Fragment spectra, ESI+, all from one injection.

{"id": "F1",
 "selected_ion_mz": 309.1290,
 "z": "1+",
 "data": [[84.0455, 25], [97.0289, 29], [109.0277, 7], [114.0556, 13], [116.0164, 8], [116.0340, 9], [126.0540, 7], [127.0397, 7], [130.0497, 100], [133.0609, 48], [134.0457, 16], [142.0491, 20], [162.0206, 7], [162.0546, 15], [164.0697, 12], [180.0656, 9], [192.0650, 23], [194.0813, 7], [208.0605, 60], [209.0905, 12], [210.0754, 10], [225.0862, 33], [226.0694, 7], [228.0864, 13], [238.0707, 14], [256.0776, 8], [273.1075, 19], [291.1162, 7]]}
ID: Ion C11H21N2O8+, likely [M+H]+ of C11H20N2O8; structure open. Likely class: Carboxylic acids and derivatives. (p = 0.97). RT 0.3 min.
Assigned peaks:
84.0455: C4H6NO+
97.0289: C5H5O2+
109.0277: C6H5O2+
114.0556: C5H8NO2+
116.0340: C4H6NO3+
126.0540: C6H8NO2+
127.0397: C6H7O3+
130.0497: C5H8NO3+
133.0609: C4H9N2O3+
134.0457: C4H8NO4+
142.0491: C6H8NO3+
162.0546: C9H8NO2+
164.0697: C9H10NO2+
180.0656: C9H10NO3+
192.0650: C10H10NO3+
194.0813: C10H12NO3+
208.0605: C10H10NO4+
210.0754: C10H12NO4+ (CH9NO4 lost)
225.0862: C10H13N2O4+ (CH8O4 lost)
228.0864: C10H14NO5+ (CH7NO3 lost)
238.0707: C11H12NO5+ (H9NO3 lost)
273.1075: C11H17N2O6+ (2 H2O lost)
Ranked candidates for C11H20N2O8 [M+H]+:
NC(=O)CCC(NCC(=O)C(O)C(O)C(O)CO)C(=O)O 47%
not listed 53%

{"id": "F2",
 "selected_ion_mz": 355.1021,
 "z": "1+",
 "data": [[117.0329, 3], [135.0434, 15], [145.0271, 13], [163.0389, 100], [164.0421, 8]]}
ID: Putatively Chlorogenic Acid (C16H18O9, [M+H]+): O=C(C=Cc1ccc(O)c(O)c1)OC1CC(O)(C(=O)O)CC(O)C1O Alternative with the same formula: Cryptochlorogenic acid (O=C(C=Cc1ccc(O)c(O)c1)OC1C(O)CC(O)(C(=O)O)CC1O). (Organic oxygen compounds / Organooxygen compounds). RT 2.1 min.
Assigned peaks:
117.0329: C8H5O+
135.0434: C8H7O2+
163.0389: C9H7O3+

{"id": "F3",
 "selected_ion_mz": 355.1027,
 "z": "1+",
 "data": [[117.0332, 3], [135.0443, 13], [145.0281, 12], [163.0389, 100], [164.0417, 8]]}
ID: Neutral formula C16H18O9 ([M+H]+); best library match Chlorogenic Acid, SMILES O=C(C=Cc1ccc(O)c(O)c1)OC1CC(O)(C(=O)O)CC(O)C1O. Could also be Cryptochlorogenic acid (O=C(C=Cc1ccc(O)c(O)c1)OC1C(O)CC(O)(C(=O)O)CC1O). Belongs to Organooxygen compounds. RT 2.1 min.
Assigned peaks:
117.0332: C8H5O+
135.0443: C8H7O2+
145.0281: C9H5O2+
163.0389: C9H7O3+

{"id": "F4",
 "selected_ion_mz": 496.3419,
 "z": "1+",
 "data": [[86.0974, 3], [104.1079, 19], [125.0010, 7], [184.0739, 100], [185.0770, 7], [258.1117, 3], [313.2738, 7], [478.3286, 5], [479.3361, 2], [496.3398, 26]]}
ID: Lipid: LPC 16:0 (C24H50NO7P, [M+H]+). The spectrum gives chain length, not branching or attachment site. RT 7.0 min.
Assigned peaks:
104.1079: C5H14NO+
125.0010: C2H6O4P+
184.0739: C5H15NO4P+
313.2738: C19H37O3+
478.3286: C24H49NO6P+ (H2O lost)
496.3398: C24H51NO7P+ precursor

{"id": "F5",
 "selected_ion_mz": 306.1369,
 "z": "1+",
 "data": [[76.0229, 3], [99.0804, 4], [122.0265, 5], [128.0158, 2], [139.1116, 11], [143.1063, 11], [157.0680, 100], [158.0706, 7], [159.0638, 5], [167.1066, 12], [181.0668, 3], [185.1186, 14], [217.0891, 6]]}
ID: Ion formula C13H24NO5S+; adduct and structure open. Likely class: Carboxylic acids and derivatives. (p = 0.93). RT 3.9 min.
Assigned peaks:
122.0265: C3H8NO2S+
139.1116: C9H15O+
143.1063: C8H15O2+
157.0680: C8H13OS+
167.1066: C10H15O2+
185.1186: C10H17O3+
217.0891: C10H17O3S+ (C3H7NO2 lost)

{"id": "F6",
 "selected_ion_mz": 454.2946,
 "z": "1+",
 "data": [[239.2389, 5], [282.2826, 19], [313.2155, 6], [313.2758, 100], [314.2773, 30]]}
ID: Level 3: LPE 16:0 | C21H44NO7P | [M+H]+. RT 7.0 min.
Assigned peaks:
239.2389: C16H31O+
313.2155: C14H34O5P+
313.2758: C19H37O3+

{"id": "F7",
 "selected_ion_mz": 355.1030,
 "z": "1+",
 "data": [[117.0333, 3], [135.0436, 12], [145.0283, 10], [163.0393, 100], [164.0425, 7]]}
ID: Chlorogenic Acid, C16H18O9, [M+H]+, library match (level 2). SMILES O=C(C=Cc1ccc(O)c(O)c1)OC1CC(O)(C(=O)O)CC(O)C1O Could also be Cryptochlorogenic acid (O=C(C=Cc1ccc(O)c(O)c1)OC1C(O)CC(O)(C(=O)O)CC1O). (Organooxygen compounds). RT 2.1 min.
Assigned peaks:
117.0333: C8H5O+
135.0436: C8H7O2+
145.0283: C9H5O2+
163.0393: C9H7O3+

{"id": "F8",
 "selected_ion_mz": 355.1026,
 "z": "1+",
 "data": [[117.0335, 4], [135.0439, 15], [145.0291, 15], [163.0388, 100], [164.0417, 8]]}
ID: C16H18O9, seen as [M+H]+. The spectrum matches Chlorogenic Acid, O=C(C=Cc1ccc(O)c(O)c1)OC1CC(O)(C(=O)O)CC(O)C1O (MSI level 2). Alternative with the same formula: Cryptochlorogenic acid (O=C(C=Cc1ccc(O)c(O)c1)OC1C(O)CC(O)(C(=O)O)CC1O). Compound class: Organic oxygen compounds > Organooxygen compounds. RT 3.1 min.
Assigned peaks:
117.0335: C8H5O+
135.0439: C8H7O2+
145.0291: C9H5O2+
163.0388: C9H7O3+

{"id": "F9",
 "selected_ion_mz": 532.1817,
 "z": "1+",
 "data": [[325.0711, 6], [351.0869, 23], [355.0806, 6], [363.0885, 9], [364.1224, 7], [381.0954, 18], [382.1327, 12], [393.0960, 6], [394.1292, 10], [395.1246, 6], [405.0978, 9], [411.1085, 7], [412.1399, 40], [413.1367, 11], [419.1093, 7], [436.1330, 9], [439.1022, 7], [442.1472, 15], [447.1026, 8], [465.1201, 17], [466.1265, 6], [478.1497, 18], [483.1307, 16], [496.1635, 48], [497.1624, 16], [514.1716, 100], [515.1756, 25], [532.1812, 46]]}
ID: Ion C26H30NO11+, likely [M+H]+ of C26H29NO11; structure open. (p = 0.96). RT 3.8 min.
Assigned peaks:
325.0711: C18H13O6+
351.0869: C20H15O6+
355.0806: C19H15O7+
364.1224: C14H22NO10+
381.0954: C21H17O7+
382.1327: C14H24NO11+
394.1292: C22H20NO6+
405.0978: C23H17O7+
411.1085: C22H19O8+
412.1399: C22H22NO7+
439.1022: C23H19O9+ (C3H11NO2 lost)
465.1201: C25H21O9+ (CH9NO2 lost)
478.1497: C26H24NO8+ (3 H2O lost)
483.1307: C25H23O10+ (CH7NO lost)
496.1635: C26H26NO9+ (2 H2O lost)
514.1716: C26H28NO10+ (H2O lost)
532.1812: C26H30NO11+ precursor

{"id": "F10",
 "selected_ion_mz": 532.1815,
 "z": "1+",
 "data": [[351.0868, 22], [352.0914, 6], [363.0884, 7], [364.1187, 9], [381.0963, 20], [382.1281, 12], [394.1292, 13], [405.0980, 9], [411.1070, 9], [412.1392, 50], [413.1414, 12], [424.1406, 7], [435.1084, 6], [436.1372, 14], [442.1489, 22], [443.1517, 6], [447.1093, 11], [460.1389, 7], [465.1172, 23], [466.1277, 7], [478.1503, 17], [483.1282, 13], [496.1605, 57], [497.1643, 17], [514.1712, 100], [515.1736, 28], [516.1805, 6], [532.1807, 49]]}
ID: Ion C26H30NO11+, likely [M+H]+ of C26H29NO11; structure open. (p = 0.97). RT 3.7 min.
Assigned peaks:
351.0868: C20H15O6+
364.1187: C21H18NO5+
381.0963: C21H17O7+
382.1281: C21H20NO6+
394.1292: C22H20NO6+
405.0980: C23H17O7+
411.1070: C22H19O8+
412.1392: C22H22NO7+
424.1406: C23H22NO7+
435.1084: C24H19O8+ (C2H11NO3 lost)
442.1489: C23H24NO8+ (C3H6O3 lost)
447.1093: C25H19O8+ (CH11NO3 lost)
460.1389: C26H22NO7+ (H8O4 lost)
465.1172: C25H21O9+ (CH9NO2 lost)
478.1503: C26H24NO8+ (3 H2O lost)
483.1282: C25H23O10+ (CH7NO lost)
496.1605: C26H26NO9+ (2 H2O lost)
514.1712: C26H28NO10+ (H2O lost)
532.1807: C26H30NO11+ precursor

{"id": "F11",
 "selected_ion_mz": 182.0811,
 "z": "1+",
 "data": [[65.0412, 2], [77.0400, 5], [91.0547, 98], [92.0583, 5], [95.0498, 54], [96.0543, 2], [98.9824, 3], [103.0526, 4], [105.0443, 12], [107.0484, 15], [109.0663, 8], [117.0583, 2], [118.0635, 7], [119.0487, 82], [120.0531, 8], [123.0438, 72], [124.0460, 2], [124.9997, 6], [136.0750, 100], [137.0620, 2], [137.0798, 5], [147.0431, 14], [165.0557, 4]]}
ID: Tyrosine, C9H11NO3, [M+H]+, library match (level 2). SMILES NC(Cc1ccc(O)cc1)C(=O)O. RT 0.4 min.
Assigned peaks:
91.0547: C7H7+ benzyl/tropylium
95.0498: C6H7O+ (C3H5NO2 lost)
107.0484: C7H7O+ hydroxybenzyl
119.0487: C8H7O+ (CH5NO2 lost)
123.0438: C7H7O2+ (C2H5NO lost)
136.0750: C8H10NO+ tyrosine immonium
147.0431: C9H7O2+ (H2O + NH3 lost)
165.0557: C9H9O3+ (NH3 lost)

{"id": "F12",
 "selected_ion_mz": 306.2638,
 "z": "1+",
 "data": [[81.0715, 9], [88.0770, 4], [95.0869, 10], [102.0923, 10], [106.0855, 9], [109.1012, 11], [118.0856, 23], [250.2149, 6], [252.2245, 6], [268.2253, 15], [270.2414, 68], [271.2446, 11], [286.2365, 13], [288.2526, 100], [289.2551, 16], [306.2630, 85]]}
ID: Ion formula C16H36NO4+; adduct and structure open. (p = 0.96). RT 3.2 min.
Assigned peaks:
88.0770: C4H10NO+
95.0869: C7H11+
102.0923: C5H12NO+
106.0855: C4H12NO2+
109.1012: C8H13+
118.0856: C5H12NO2+
270.2414: C16H32NO2+ (2 H2O lost)
288.2526: C16H34NO3+ (H2O lost)
306.2630: C16H36NO4+ precursor

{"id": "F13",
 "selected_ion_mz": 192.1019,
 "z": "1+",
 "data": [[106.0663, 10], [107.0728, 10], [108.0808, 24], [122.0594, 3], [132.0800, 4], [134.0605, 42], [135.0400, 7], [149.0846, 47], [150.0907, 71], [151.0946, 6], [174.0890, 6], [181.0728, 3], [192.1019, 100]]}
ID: Ion formula C11H14NO2+; adduct and structure open. Likely class: Pyridines and derivatives. (p = 1.00). RT 2.7 min.
Assigned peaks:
106.0663: C7H8N+ (C4H6O2 lost)
107.0728: C7H9N+•
108.0808: C7H10N+ (C4H4O2 lost)
132.0800: C9H10N+ (C2H4O2 lost)
134.0605: C8H8NO+ (C3H6O lost)
149.0846: C9H11NO+•
150.0907: C9H12NO+ (C2H2O lost)
192.1019: C11H14NO2+ precursor

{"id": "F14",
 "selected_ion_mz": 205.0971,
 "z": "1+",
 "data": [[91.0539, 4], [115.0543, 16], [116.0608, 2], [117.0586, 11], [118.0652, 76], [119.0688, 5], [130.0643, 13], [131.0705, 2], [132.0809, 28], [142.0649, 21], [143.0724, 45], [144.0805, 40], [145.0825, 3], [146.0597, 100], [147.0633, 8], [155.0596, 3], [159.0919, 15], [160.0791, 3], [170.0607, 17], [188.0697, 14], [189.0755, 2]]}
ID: Level 2: Tryptophan | C11H12N2O2 | [M+H]+ | NC(Cc1c[nH]c2ccccc12)C(=O)O Regioisomers cannot be ruled out by MS2. Compound class: Organoheterocyclic compounds > Indoles and derivatives. RT 0.9 min.
Assigned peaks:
91.0539: C7H7+
115.0543: C9H7+ (C2H6N2O2 lost)
117.0586: C8H7N+•
118.0652: C8H8N+ (C3H5NO2 lost)
130.0643: C9H8N+ indolylmethyl (quinolinium)
132.0809: C9H10N+ (C2H3NO2 lost)
142.0649: C10H8N+ (CH5NO2 lost)
143.0724: C10H9N+•
144.0805: C10H10N+ (CH3NO2 lost)
146.0597: C9H8NO+ (C2H5NO lost)
159.0919: C10H11N2+ tryptophan immonium
170.0607: C11H8NO+ (H2O + NH3 lost)
188.0697: C11H10NO2+ (NH3 lost)

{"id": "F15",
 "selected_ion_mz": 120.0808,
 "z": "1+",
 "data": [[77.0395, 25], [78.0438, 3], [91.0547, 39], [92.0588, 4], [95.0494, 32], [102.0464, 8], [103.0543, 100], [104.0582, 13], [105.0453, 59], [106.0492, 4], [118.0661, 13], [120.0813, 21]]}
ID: Ion formula C8H10N+; adduct and structure open. (p = 1.00). RT 0.5 min.
Assigned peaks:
77.0395: C6H5+ (C2H5N lost)
91.0547: C7H7+ (CH3N lost)
103.0543: C8H7+ (NH3 lost)
120.0813: C8H10N+ precursor

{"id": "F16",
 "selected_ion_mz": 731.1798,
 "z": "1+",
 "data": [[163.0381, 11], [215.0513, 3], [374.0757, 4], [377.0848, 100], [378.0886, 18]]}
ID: Ion formula C32H36NaO18+; adduct and structure open. Likely class: Organooxygen compounds. (p = 1.00). RT 2.2 min.
Assigned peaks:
163.0381: C9H7O3+

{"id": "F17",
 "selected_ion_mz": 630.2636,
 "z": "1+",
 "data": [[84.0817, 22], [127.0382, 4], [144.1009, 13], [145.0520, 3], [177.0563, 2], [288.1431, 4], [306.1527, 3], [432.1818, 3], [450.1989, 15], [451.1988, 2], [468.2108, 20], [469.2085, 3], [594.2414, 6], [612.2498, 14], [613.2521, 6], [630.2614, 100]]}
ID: Precursor ion composition C33H34F2N7O4+; no structure assigned. RT 5.2 min.
Assigned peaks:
84.0817: C5H10N+
451.1988: C30H25F2N2+
594.2414: C33H30F2N7O2+ (2 H2O lost)
612.2498: C33H32F2N7O3+ (H2O lost)
630.2614: C33H34F2N7O4+ precursor

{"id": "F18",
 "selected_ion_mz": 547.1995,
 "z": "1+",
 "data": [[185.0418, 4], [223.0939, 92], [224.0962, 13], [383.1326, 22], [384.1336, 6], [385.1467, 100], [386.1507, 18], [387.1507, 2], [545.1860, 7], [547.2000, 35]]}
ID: Ion C22H36NaO14+, likely [M+Na]+ of C22H36O14; structure open. (p = 0.98). RT 3.4 min.
Assigned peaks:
223.0939: C10H16NaO4+
383.1326: C16H24NaO9+
385.1467: C16H26NaO9+
547.2000: C22H36NaO14+ precursor

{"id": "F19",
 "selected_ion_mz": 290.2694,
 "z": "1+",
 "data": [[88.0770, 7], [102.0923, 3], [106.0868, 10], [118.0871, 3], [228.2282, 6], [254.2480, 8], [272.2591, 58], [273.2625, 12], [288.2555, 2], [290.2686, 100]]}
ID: Ion C16H36NO3+, likely [M+H]+ of C16H35NO3; structure open. Likely class: Organonitrogen compounds. (p = 0.93). RT 4.2 min.
Assigned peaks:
88.0770: C4H10NO+
102.0923: C5H12NO+
106.0868: C4H12NO2+
118.0871: C5H12NO2+
254.2480: C16H32NO+ (2 H2O lost)
272.2591: C16H34NO2+ (H2O lost)
290.2686: C16H36NO3+ precursor
Ranked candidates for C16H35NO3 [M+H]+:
1-[bis(2-hydroxyethyl)amino]dodecan-2-ol, CCCCCCCCCCC(O)CN(CCO)CCO 14%
not listed 86%

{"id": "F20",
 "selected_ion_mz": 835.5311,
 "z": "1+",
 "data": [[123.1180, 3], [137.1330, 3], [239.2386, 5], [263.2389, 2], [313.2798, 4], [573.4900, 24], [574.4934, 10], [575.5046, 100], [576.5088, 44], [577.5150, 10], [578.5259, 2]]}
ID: Ion C43H80O13P+, likely [M+H]+ of C43H79O13P; structure open. Likely class: Glycerophospholipids. (p = 0.92). RT 7.0 min.
Assigned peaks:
239.2386: C16H31O+
573.4900: C37H65O4+
575.5046: C37H67O4+

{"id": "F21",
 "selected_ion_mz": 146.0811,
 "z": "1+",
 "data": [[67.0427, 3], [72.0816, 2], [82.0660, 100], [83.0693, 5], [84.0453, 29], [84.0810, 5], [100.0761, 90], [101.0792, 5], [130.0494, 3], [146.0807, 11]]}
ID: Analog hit: threonine | CC(O)C(N)C(=O)O | [M+H]+ | delta +26.0157 | +C2H2. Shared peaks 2, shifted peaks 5. So [M+H]+ of C6H11NO3. Suggests C2H2 more (two carbons and a double bond). The scaffold is a hypothesis. RT 0.3 min.
Assigned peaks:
72.0816: C4H10N+ (C2H2O3 lost)
82.0660: C5H8N+ (CH2O2 + H2O lost)
84.0453: C4H6NO+ (C2H6O2 lost)
100.0761: C5H10NO+ (CH2O2 lost)
146.0807: C6H12NO3+ precursor

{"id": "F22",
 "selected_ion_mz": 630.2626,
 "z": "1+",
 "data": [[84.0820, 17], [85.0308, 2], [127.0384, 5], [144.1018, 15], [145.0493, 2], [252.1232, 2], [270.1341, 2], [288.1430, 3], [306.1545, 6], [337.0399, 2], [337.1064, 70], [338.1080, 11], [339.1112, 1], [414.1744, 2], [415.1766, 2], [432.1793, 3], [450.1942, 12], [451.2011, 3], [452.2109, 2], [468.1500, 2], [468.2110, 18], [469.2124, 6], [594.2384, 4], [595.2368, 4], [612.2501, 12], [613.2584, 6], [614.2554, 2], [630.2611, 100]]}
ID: Formula only (level 4): ion C32H38F2N3O8+; adduct uncertain. RT 5.8 min.
Assigned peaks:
84.0820: C5H10N+
127.0384: C6H7O3+
144.1018: C7H14NO2+
306.1545: C13H24NO7+
468.2110: C26H28F2N3O3+
612.2501: C32H36F2N3O7+ (H2O lost)
630.2611: C32H38F2N3O8+ precursor

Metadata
Source given for the study: food metagenome
MS platform: maXis
Preparation in this study: Standard ethanol extraction; C18 reversed-phase UHPLC; Bruker maXis Impact Q-TOF, positive polarity LC-MS/MS.
Method: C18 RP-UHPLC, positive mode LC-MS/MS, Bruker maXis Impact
Material: small red bell pepper with peel
Extract: ethanol
Title: GFOP - Food - Plate2 fruit vegetable
Tags: Global FoodOmics, GFOP, Food, fruit, vegetable, microbiome
